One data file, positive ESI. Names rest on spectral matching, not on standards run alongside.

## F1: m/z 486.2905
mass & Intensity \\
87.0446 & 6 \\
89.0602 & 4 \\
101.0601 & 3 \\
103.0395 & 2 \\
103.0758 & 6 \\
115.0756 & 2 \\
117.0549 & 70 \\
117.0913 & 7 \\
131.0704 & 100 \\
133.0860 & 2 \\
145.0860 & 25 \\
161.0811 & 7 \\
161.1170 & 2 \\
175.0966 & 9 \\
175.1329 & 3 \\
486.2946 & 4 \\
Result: Ion C21H44NO11+, likely [M+NH4]+ of C21H40O11; structure open. Likely class: Carboxylic acids and derivatives. Estimated probability 0.97. Elutes at 423 s.
Peak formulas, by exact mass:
- m/z 87.0446 C4H7O2+
- m/z 103.0758 C5H11O2+
- m/z 117.0549 C5H9O3+
- m/z 117.0913 C6H13O2+
- m/z 131.0704 C6H11O3+
- m/z 145.0860 C7H13O3+
- m/z 161.0811 C7H13O4+
- m/z 175.0966 C8H15O4+
- m/z 486.2946 C21H44NO11+ (precursor)
Possible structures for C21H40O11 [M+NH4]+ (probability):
- CCOC(=O)CCOCCOCCOCCOCCOCCOCCOCCC(=O)OC (0.05)
- COC(=O)COCCOCCOCCOCCOCCOCCOCC(=O)OC(C)(C)C (0.05)
- other (0.90)

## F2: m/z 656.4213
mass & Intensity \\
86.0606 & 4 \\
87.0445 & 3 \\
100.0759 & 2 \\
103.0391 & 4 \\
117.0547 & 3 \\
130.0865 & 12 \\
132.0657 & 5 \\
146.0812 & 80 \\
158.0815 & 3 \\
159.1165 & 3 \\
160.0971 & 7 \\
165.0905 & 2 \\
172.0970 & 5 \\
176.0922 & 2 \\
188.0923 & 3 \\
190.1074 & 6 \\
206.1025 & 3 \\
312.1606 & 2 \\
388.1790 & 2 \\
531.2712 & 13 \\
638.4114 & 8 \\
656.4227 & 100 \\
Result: Formula only (level 4): ion C31H62NO13+; adduct uncertain. Elutes at 426 s.
Peak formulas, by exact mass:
- m/z 86.0606 C4H8NO+
- m/z 87.0445 C4H7O2+
- m/z 103.0391 C4H7O3+
- m/z 117.0547 C5H9O3+
- m/z 130.0865 C6H12NO2+
- m/z 132.0657 C5H10NO3+
- m/z 146.0812 C6H12NO3+
- m/z 160.0971 C7H14NO3+
- m/z 172.0970 C8H14NO3+
- m/z 190.1074 C8H16NO4+
- m/z 638.4114 C31H60NO12+ (H2O lost)
- m/z 656.4227 C31H62NO13+ (precursor)

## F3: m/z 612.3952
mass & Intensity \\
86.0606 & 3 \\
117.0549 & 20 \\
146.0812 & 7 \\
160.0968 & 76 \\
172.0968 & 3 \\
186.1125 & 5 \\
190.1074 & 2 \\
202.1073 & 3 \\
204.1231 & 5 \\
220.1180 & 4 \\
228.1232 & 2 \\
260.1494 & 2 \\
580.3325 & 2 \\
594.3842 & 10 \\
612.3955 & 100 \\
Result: C29H58NO12+ fits the precursor and fragments; [M+H]+ of C29H57NO12. Structure not assigned. Elutes at 433 s.
Peak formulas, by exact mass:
- m/z 86.0606 C4H8NO+
- m/z 117.0549 C5H9O3+
- m/z 146.0812 C6H12NO3+
- m/z 160.0968 C7H14NO3+
- m/z 172.0968 C8H14NO3+
- m/z 186.1125 C9H16NO3+
- m/z 204.1231 C9H18NO4+
- m/z 220.1180 C9H18NO5+
- m/z 594.3842 C29H56NO11+ (H2O lost)
- m/z 612.3955 C29H58NO12+ (precursor)

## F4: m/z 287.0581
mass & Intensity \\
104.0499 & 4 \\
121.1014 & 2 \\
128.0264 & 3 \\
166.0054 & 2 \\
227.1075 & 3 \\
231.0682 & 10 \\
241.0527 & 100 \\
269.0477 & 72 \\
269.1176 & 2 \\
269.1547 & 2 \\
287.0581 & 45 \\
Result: Level 2: Oxazepam | C15H11ClN2O2 | [M+H]+ | O=C1Nc2ccc(Cl)cc2C(c2ccccc2)=NC1O. Class: Organoheterocyclic compounds > Benzodiazepines. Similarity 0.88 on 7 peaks. Elutes at 434 s.
Peak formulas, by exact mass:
- m/z 104.0499 C7H6N+
- m/z 128.0264 C6H7ClN+
- m/z 166.0054 C8H5ClNO+
- m/z 231.0682 C13H12ClN2+ (C2O2 lost)
- m/z 241.0527 C14H10ClN2+ (CH2O2 lost)
- m/z 269.0477 C15H10ClN2O+ (H2O lost)
- m/z 287.0581 C15H12ClN2O2+ (precursor)

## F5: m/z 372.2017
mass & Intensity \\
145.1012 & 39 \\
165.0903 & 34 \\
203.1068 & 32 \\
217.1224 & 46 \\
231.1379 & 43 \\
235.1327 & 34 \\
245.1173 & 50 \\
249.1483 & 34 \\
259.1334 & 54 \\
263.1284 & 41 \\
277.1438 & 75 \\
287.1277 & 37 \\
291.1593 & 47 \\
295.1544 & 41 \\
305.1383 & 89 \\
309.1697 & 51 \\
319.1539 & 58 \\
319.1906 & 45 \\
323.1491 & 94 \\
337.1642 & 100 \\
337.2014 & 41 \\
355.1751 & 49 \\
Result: Tentative composition C18H30NO7+. Another ion of the same compound would help confirm this. Estimated probability 0.87. Elutes at 439 s.
Peak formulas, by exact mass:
- m/z 145.1012 C11H13+
- m/z 203.1068 C13H15O2+
- m/z 231.1379 C15H19O2+
- m/z 235.1327 C14H19O3+
- m/z 245.1173 C15H17O3+
- m/z 249.1483 C15H21O3+
- m/z 259.1334 C16H19O3+
- m/z 263.1284 C15H19O4+
- m/z 277.1438 C16H21O4+ (C2H9NO3 lost)
- m/z 287.1277 C17H19O4+ (CH11NO3 lost)
- m/z 291.1593 C17H23O4+ (CH7NO3 lost)
- m/z 295.1544 C16H23O5+ (C2H7NO2 lost)
- m/z 305.1383 C17H21O5+ (CH9NO2 lost)
- m/z 309.1697 C17H25O5+ (CH5NO2 lost)
- m/z 319.1539 C18H23O5+ (2 H2O + NH3 lost)
- m/z 323.1491 C17H23O6+ (CH7NO lost)
- m/z 337.1642 C18H25O6+ (H2O + NH3 lost)
- m/z 355.1751 C18H27O7+ (NH3 lost)

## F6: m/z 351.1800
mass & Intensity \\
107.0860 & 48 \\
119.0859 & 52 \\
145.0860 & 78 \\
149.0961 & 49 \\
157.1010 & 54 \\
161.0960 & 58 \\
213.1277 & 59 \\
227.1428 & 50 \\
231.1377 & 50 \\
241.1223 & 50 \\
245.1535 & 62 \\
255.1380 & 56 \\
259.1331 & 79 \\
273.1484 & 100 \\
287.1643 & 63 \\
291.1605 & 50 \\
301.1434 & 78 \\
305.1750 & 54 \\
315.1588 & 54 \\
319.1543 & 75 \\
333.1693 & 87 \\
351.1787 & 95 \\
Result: No annotation. Elutes at 441 s.

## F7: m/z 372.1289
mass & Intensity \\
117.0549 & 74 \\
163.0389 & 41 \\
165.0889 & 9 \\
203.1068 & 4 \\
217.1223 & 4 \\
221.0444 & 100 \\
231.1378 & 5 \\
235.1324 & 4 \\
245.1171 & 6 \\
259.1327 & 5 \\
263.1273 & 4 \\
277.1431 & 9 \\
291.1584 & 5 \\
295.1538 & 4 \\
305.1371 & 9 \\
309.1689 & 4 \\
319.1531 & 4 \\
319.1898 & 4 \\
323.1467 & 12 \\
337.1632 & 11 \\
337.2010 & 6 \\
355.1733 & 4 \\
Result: Ion C16H22NO9+, likely [M+NH4]+ of C16H18O9; structure open. Estimated probability 0.96. Elutes at 452 s.
Peak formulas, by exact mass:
- m/z 117.0549 C5H9O3+
- m/z 163.0389 C9H7O3+
- m/z 217.1223 C14H17O2+
- m/z 221.0444 C11H9O5+
- m/z 231.1378 C15H19O2+
- m/z 235.1324 C14H19O3+
- m/z 245.1171 C15H17O3+
- m/z 263.1273 C15H19O4+

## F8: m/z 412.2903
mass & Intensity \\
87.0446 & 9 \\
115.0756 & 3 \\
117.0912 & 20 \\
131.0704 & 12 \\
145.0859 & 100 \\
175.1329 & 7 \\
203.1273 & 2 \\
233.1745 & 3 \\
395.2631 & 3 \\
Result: Ion C19H42NO8+, likely [M+NH4]+ of C19H38O8; structure open. Estimated probability 0.89. Elutes at 454 s.
Peak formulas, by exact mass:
- m/z 87.0446 C4H7O2+
- m/z 117.0912 C6H13O2+
- m/z 131.0704 C6H11O3+
- m/z 145.0859 C7H13O3+
- m/z 175.1329 C9H19O3+

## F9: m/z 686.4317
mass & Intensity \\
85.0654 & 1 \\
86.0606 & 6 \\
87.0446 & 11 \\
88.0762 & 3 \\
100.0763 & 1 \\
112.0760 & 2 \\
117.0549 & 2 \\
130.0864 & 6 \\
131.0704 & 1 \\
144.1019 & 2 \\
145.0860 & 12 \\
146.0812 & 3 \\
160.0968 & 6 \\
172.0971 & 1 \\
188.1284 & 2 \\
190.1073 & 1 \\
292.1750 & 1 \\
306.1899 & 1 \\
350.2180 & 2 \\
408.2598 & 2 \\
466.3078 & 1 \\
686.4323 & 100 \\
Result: Precursor ion composition C32H64NO14+; no structure assigned. Elutes at 455 s.
Peak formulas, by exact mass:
- m/z 85.0654 C5H9O+
- m/z 86.0606 C4H8NO+
- m/z 87.0446 C4H7O2+
- m/z 88.0762 C4H10NO+
- m/z 100.0763 C5H10NO+
- m/z 112.0760 C6H10NO+
- m/z 117.0549 C5H9O3+
- m/z 130.0864 C6H12NO2+
- m/z 131.0704 C6H11O3+
- m/z 144.1019 C7H14NO2+
- m/z 145.0860 C7H13O3+
- m/z 146.0812 C6H12NO3+
- m/z 160.0968 C7H14NO3+
- m/z 172.0971 C8H14NO3+
- m/z 188.1284 C9H18NO3+
- m/z 190.1073 C8H16NO4+
- m/z 292.1750 C13H26NO6+
- m/z 350.2180 C16H32NO7+
- m/z 408.2598 C19H38NO8+
- m/z 686.4323 C32H64NO14+ (precursor)

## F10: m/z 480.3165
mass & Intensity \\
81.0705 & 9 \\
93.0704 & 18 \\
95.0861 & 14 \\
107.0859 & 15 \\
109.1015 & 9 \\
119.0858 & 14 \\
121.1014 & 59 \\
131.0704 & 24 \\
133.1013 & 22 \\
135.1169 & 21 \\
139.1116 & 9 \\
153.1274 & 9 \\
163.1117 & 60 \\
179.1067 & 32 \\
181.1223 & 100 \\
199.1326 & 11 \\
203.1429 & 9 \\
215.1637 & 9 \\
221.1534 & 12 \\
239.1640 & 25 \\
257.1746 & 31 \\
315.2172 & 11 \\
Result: Ion C23H46NO9+, likely [M+NH4]+ of C23H42O9; structure open. Estimated probability 0.84. Elutes at 463 s.
Peak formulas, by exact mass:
- m/z 81.0705 C6H9+
- m/z 93.0704 C7H9+
- m/z 95.0861 C7H11+
- m/z 107.0859 C8H11+
- m/z 109.1015 C8H13+
- m/z 119.0858 C9H11+
- m/z 121.1014 C9H13+
- m/z 131.0704 C6H11O3+
- m/z 133.1013 C10H13+
- m/z 135.1169 C10H15+
- m/z 139.1116 C9H15O+
- m/z 153.1274 C10H17O+
- m/z 163.1117 C11H15O+
- m/z 179.1067 C11H15O2+
- m/z 181.1223 C11H17O2+
- m/z 199.1326 C11H19O3+
- m/z 203.1429 C14H19O+
- m/z 215.1637 C12H23O3+
- m/z 221.1534 C14H21O2+
- m/z 239.1640 C14H23O3+
- m/z 257.1746 C14H25O4+
- m/z 315.2172 C17H31O5+

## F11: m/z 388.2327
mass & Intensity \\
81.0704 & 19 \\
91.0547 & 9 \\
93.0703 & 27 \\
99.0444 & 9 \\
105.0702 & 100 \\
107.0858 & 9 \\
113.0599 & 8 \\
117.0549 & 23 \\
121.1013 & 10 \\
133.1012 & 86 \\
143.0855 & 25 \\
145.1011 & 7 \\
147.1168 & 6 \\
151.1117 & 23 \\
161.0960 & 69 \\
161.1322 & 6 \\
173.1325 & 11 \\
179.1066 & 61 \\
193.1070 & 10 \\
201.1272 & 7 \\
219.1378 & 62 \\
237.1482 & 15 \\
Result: Ion C19H34NO7+, likely [M+NH4]+ of C19H30O7; structure open. Estimated probability 0.96. Elutes at 464 s.
Peak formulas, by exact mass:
- m/z 81.0704 C6H9+
- m/z 91.0547 C7H7+
- m/z 93.0703 C7H9+
- m/z 99.0444 C5H7O2+
- m/z 105.0702 C8H9+
- m/z 107.0858 C8H11+
- m/z 113.0599 C6H9O2+
- m/z 117.0549 C5H9O3+
- m/z 121.1013 C9H13+
- m/z 133.1012 C10H13+
- m/z 143.0855 C11H11+
- m/z 145.1011 C11H13+
- m/z 147.1168 C11H15+
- m/z 151.1117 C10H15O+
- m/z 161.0960 C11H13O+
- m/z 161.1322 C12H17+
- m/z 173.1325 C13H17+
- m/z 179.1066 C11H15O2+
- m/z 193.1070 C8H17O5+
- m/z 201.1272 C14H17O+
- m/z 237.1482 C14H21O3+

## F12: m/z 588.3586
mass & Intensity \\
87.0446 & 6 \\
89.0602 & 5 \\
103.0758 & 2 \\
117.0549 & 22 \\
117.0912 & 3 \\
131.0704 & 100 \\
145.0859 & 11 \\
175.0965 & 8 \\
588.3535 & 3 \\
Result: Ion C26H54NO13+, likely [M+NH4]+ of C26H50O13; structure open. Likely class: Carboxylic acids and derivatives. Estimated probability 0.99. Elutes at 465 s.
Peak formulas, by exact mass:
- m/z 87.0446 C4H7O2+
- m/z 89.0602 C4H9O2+
- m/z 117.0549 C5H9O3+
- m/z 131.0704 C6H11O3+
- m/z 145.0859 C7H13O3+
- m/z 175.0965 C8H15O4+
- m/z 588.3535 C26H54NO13+ (precursor)
Possible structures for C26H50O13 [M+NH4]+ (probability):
- CCOC(=O)CCOCCOCCOCCOCCOCCOCCOCCOCCOCCC(=O)OCC (0.13)
- COC(=O)CCOCCOCCOCCOCCOCCOCCOCCOCCOCC(=O)OC(C)(C)C (0.09)
- other (0.78)

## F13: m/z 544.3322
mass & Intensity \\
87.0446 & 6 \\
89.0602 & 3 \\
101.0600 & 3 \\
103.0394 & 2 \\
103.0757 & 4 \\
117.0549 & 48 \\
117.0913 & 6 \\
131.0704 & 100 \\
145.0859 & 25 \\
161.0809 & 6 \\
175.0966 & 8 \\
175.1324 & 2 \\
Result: Ion C24H50NO12+, likely [M+NH4]+ of C24H46O12; structure open. Estimated probability 0.99. Elutes at 467 s.
Peak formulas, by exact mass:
- m/z 87.0446 C4H7O2+
- m/z 103.0757 C5H11O2+
- m/z 117.0549 C5H9O3+
- m/z 117.0913 C6H13O2+
- m/z 131.0704 C6H11O3+
- m/z 145.0859 C7H13O3+
- m/z 161.0809 C7H13O4+
- m/z 175.0966 C8H15O4+

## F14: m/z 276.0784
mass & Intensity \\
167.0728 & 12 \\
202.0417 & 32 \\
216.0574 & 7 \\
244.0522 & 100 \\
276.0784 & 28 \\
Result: Ion C15H15ClNO2+, likely [M+H]+ of C15H14ClNO2; structure open. Estimated probability 0.99. Elutes at 472 s.
Peak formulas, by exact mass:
- m/z 167.0728 C12H9N+•
- m/z 202.0417 C12H9ClN+ (C3H6O2 lost)
- m/z 216.0574 C13H11ClN+ (C2H4O2 lost)
- m/z 244.0522 C14H11ClNO+ (CH4O lost)
- m/z 276.0784 C15H15ClNO2+ (precursor)
Possible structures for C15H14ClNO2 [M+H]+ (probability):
- methyl 3-(4-chlorophenyl)-3-pyridin-2-ylpropanoate, COC(=O)CC(c1ccc(Cl)cc1)c1ccccn1 (in silico) (0.20)
- other (0.80)

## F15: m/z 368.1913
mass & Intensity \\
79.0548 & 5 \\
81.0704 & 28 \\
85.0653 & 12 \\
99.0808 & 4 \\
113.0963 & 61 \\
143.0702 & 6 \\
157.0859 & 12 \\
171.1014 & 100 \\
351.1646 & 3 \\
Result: Ion C15H30NO9+, likely [M+NH4]+ of C15H26O9; structure open. Estimated probability 0.88. Elutes at 482 s.
Peak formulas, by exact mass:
- m/z 79.0548 C6H7+
- m/z 81.0704 C6H9+
- m/z 85.0653 C5H9O+
- m/z 99.0808 C6H11O+
- m/z 113.0963 C7H13O+
- m/z 143.0702 C7H11O3+
- m/z 157.0859 C8H13O3+
- m/z 171.1014 C9H15O3+
Possible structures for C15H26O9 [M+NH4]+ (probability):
- 2,2-bis(ethoxycarbonyloxymethyl)butyl ethyl carbonate, CCOC(=O)OCC(CC)(COC(=O)OCC)COC(=O)OCC (0.15)
- other (0.85)

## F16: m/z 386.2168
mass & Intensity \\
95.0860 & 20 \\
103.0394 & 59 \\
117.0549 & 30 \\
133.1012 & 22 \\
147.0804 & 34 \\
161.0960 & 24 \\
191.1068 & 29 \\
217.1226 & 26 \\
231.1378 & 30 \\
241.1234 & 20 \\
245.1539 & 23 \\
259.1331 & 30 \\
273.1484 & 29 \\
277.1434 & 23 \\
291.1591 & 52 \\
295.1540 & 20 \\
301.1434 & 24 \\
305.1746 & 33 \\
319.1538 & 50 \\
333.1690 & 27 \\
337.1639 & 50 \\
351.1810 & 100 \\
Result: Ion C19H32NO7+, likely [M+NH4]+ of C19H28O7; structure open. Estimated probability 0.99. Elutes at 487 s.
Peak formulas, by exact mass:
- m/z 95.0860 C7H11+
- m/z 103.0394 C4H7O3+
- m/z 117.0549 C5H9O3+
- m/z 133.1012 C10H13+
- m/z 147.0804 C10H11O+
- m/z 161.0960 C11H13O+
- m/z 191.1068 C12H15O2+
- m/z 241.1234 C16H17O2+
- m/z 245.1539 C16H21O2+
- m/z 259.1331 C16H19O3+
- m/z 273.1484 C17H21O3+
- m/z 277.1434 C16H21O4+
- m/z 291.1591 C17H23O4+ (C2H9NO3 lost)
- m/z 295.1540 C16H23O5+ (C3H9NO2 lost)
- m/z 301.1434 C18H21O4+ (CH11NO3 lost)
- m/z 305.1746 C18H25O4+ (CH7NO3 lost)
- m/z 319.1538 C18H23O5+ (CH9NO2 lost)
- m/z 351.1810 C19H27O6+ (H2O + NH3 lost)

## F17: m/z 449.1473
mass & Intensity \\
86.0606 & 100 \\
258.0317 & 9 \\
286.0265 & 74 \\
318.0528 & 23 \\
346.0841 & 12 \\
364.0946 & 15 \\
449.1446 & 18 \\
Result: Ion C22H26ClN2O6+, likely [M+H]+ of C22H25ClN2O6; structure open. Estimated probability 0.97. Elutes at 488 s.
Peak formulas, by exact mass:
- m/z 86.0606 C4H8NO+
- m/z 258.0317 C14H9ClNO2+
- m/z 286.0265 C15H9ClNO3+
- m/z 318.0528 C16H13ClNO4+
- m/z 346.0841 C18H17ClNO4+
- m/z 364.0946 C18H19ClNO5+ (C4H7NO lost)
- m/z 449.1446 C22H26ClN2O6+ (precursor)
Possible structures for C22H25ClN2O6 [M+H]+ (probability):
- CCOC(=O)c1c(COCCNC(C)=O)nc(C)c(C(=O)OC)c1-c1ccccc1Cl (in silico) (0.20)
- other (0.80)

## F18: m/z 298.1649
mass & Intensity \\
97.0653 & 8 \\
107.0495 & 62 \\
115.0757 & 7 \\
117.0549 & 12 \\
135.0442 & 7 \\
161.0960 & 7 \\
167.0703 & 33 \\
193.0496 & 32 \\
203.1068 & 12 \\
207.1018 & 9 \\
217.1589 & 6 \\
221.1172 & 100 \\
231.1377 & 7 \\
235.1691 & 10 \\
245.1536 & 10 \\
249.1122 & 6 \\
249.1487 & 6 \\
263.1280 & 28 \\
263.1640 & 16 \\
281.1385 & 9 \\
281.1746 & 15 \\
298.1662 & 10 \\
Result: Ion C15H24NO5+, likely [M+NH4]+ of C15H20O5; structure open. Estimated probability 0.98. Elutes at 490 s.
Peak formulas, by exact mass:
- m/z 97.0653 C6H9O+
- m/z 107.0495 C7H7O+
- m/z 115.0757 C6H11O2+
- m/z 117.0549 C5H9O3+
- m/z 135.0442 C8H7O2+
- m/z 161.0960 C11H13O+
- m/z 167.0703 C9H11O3+
- m/z 203.1068 C13H15O2+ (C2H9NO3 lost)
- m/z 207.1018 C12H15O3+ (C3H9NO2 lost)
- m/z 221.1172 C13H17O3+ (C2H7NO2 lost)
- m/z 249.1122 C14H17O4+ (CH7NO lost)
- m/z 263.1280 C15H19O4+ (H2O + NH3 lost)
- m/z 281.1385 C15H21O5+ (NH3 lost)
- m/z 298.1662 C15H24NO5+ (precursor)

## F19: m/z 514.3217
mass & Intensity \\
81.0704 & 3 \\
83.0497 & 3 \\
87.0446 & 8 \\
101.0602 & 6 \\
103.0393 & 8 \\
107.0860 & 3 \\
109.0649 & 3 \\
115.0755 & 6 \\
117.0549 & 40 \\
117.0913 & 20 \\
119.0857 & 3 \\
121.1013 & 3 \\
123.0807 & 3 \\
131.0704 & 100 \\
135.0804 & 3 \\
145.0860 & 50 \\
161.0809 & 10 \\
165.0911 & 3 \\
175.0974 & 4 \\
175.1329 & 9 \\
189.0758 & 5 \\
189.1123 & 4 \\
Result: Ion C23H48NO11+, likely [M+NH4]+ of C23H44O11; structure open. Estimated probability 0.95. Elutes at 491 s.
Peak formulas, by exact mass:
- m/z 87.0446 C4H7O2+
- m/z 101.0602 C5H9O2+
- m/z 103.0393 C4H7O3+
- m/z 115.0755 C6H11O2+
- m/z 117.0549 C5H9O3+
- m/z 117.0913 C6H13O2+
- m/z 131.0704 C6H11O3+
- m/z 145.0860 C7H13O3+
- m/z 161.0809 C7H13O4+
- m/z 175.1329 C9H19O3+
- m/z 189.0758 C8H13O5+
- m/z 189.1123 C9H17O4+
Possible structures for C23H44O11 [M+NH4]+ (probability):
- C=COCCOCCOCCOCCOCCOCCOCCOCCOCCC(=O)OCC (0.17)
- C=CCOCCOCCOCCOCCOCCOCCOCCOCCOCCC(=O)OC (0.04)
- other (0.79)

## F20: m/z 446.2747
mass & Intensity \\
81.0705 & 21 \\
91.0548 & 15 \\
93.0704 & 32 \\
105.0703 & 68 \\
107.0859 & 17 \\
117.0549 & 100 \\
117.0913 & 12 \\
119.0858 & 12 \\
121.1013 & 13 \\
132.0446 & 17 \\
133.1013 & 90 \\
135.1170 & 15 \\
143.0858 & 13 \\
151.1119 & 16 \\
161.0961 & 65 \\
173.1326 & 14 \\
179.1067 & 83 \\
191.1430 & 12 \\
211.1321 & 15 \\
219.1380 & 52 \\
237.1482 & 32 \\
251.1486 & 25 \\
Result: The ion is C22H40NO8+. Estimated probability 0.92. Elutes at 502 s.
Peak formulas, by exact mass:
- m/z 81.0705 C6H9+
- m/z 91.0548 C7H7+
- m/z 93.0704 C7H9+
- m/z 105.0703 C8H9+
- m/z 107.0859 C8H11+
- m/z 117.0549 C5H9O3+
- m/z 117.0913 C6H13O2+
- m/z 119.0858 C9H11+
- m/z 121.1013 C9H13+
- m/z 133.1013 C10H13+
- m/z 135.1170 C10H15+
- m/z 143.0858 C11H11+
- m/z 151.1119 C10H15O+
- m/z 161.0961 C11H13O+
- m/z 173.1326 C13H17+
- m/z 179.1067 C11H15O2+
- m/z 191.1430 C13H19O+
- m/z 219.1380 C14H19O2+
- m/z 237.1482 C14H21O3+
- m/z 251.1486 C11H23O6+

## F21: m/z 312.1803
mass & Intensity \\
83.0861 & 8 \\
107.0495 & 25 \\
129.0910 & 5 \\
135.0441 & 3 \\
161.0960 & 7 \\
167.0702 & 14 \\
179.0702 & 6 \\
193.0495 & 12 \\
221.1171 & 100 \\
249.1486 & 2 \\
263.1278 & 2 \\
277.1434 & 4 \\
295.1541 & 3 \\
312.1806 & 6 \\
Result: The ion is C16H26NO5+. Likely class: Benzene and substituted derivatives. Estimated probability 0.99. Elutes at 506 s.
Peak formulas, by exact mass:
- m/z 83.0861 C6H11+
- m/z 107.0495 C7H7O+
- m/z 129.0910 C7H13O2+
- m/z 161.0960 C11H13O+
- m/z 167.0702 C9H11O3+
- m/z 179.0702 C10H11O3+
- m/z 221.1171 C13H17O3+ (C3H9NO2 lost)
- m/z 277.1434 C16H21O4+ (H2O + NH3 lost)
- m/z 312.1806 C16H26NO5+ (precursor)

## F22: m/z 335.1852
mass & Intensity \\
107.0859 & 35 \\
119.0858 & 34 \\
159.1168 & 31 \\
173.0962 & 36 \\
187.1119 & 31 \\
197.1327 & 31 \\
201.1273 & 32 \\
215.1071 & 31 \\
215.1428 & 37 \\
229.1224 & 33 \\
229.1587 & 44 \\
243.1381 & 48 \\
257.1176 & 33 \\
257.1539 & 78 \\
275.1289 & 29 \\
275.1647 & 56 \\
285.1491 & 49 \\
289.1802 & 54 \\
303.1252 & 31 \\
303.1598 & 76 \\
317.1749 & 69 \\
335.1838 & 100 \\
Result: No confident match or formula. Elutes at 507 s.

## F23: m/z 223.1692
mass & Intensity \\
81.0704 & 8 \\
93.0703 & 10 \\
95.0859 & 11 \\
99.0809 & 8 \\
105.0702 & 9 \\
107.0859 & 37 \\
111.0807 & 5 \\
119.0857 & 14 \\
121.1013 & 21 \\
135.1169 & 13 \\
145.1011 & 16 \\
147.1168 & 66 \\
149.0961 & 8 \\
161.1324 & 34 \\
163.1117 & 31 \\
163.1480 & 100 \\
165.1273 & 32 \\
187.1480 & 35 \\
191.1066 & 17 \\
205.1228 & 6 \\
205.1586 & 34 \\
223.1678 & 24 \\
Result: The ion is C14H23O2+. Estimated probability 1.00. Elutes at 509 s.
Peak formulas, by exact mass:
- m/z 81.0704 C6H9+
- m/z 93.0703 C7H9+
- m/z 95.0859 C7H11+
- m/z 99.0809 C6H11O+
- m/z 105.0702 C8H9+
- m/z 107.0859 C8H11+
- m/z 111.0807 C7H11O+
- m/z 119.0857 C9H11+
- m/z 121.1013 C9H13+
- m/z 135.1169 C10H15+ (C4H8O2 lost)
- m/z 145.1011 C11H13+ (C3H10O2 lost)
- m/z 147.1168 C11H15+ (C3H8O2 lost)
- m/z 149.0961 C10H13O+ (C4H10O lost)
- m/z 161.1324 C12H17+ (C2H6O2 lost)
- m/z 163.1117 C11H15O+ (C3H8O lost)
- m/z 163.1480 C12H19+ (C2H4O2 lost)
- m/z 165.1273 C11H17O+ (C3H6O lost)
- m/z 187.1480 C14H19+ (2 H2O lost)
- m/z 205.1586 C14H21O+ (H2O lost)
- m/z 223.1678 C14H23O2+ (precursor)

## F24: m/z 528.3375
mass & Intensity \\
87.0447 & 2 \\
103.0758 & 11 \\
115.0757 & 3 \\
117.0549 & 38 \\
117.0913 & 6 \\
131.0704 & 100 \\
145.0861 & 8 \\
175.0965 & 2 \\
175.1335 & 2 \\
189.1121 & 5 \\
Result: Ion C24H50NO11+, likely [M+NH4]+ of C24H46O11; structure open. Estimated probability 0.91. Elutes at 515 s.
Peak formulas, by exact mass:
- m/z 103.0758 C5H11O2+
- m/z 117.0549 C5H9O3+
- m/z 117.0913 C6H13O2+
- m/z 131.0704 C6H11O3+
- m/z 145.0861 C7H13O3+
- m/z 189.1121 C9H17O4+

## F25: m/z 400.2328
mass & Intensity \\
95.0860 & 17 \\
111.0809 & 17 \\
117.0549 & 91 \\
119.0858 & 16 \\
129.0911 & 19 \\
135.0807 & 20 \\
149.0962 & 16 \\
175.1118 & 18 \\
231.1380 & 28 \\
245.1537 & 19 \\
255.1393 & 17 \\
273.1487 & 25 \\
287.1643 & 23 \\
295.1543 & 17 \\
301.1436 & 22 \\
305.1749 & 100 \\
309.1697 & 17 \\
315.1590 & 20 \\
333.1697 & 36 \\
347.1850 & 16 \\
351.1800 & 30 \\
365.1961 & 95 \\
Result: Ion C20H34NO7+, likely [M+NH4]+ of C20H30O7; structure open. Estimated probability 0.98. Elutes at 520 s.
Peak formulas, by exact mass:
- m/z 95.0860 C7H11+
- m/z 111.0809 C7H11O+
- m/z 117.0549 C5H9O3+
- m/z 119.0858 C9H11+
- m/z 129.0911 C7H13O2+
- m/z 135.0807 C9H11O+
- m/z 149.0962 C10H13O+
- m/z 175.1118 C12H15O+
- m/z 255.1393 C17H19O2+
- m/z 273.1487 C17H21O3+
- m/z 287.1643 C18H23O3+
- m/z 295.1543 C16H23O5+
- m/z 301.1436 C18H21O4+ (C2H13NO3 lost)
- m/z 305.1749 C18H25O4+ (C2H9NO3 lost)
- m/z 309.1697 C17H25O5+ (C3H9NO2 lost)
- m/z 315.1590 C19H23O4+ (CH11NO3 lost)
- m/z 333.1697 C19H25O5+ (CH9NO2 lost)
- m/z 347.1850 C20H27O5+ (2 H2O + NH3 lost)
- m/z 351.1800 C19H27O6+ (CH7NO lost)
- m/z 365.1961 C20H29O6+ (H2O + NH3 lost)

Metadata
Source given for the study: environmental samples
Instrument: Q Exactive
Preparation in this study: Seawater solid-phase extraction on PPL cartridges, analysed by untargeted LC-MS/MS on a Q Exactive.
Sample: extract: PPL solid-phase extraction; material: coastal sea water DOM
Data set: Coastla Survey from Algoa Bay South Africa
